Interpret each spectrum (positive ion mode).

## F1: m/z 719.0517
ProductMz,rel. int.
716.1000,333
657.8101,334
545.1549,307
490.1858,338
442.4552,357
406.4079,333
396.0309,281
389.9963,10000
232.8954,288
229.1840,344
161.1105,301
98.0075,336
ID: No annotation. It comes off at 75 s.

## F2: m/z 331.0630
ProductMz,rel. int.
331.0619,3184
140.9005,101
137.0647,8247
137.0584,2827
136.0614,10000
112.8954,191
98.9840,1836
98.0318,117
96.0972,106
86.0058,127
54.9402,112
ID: Unassigned. It comes off at 76 s.

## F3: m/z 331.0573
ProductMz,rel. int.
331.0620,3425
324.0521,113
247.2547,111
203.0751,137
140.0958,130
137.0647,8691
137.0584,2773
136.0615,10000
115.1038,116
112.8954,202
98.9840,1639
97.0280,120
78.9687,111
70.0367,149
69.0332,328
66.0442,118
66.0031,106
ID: Unknown. It comes off at 74 s.

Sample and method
Mass spectrometer: Thermo Fusion
This injection: material: metabolite standards; method: positive ion mode; run type: standard
Dataset: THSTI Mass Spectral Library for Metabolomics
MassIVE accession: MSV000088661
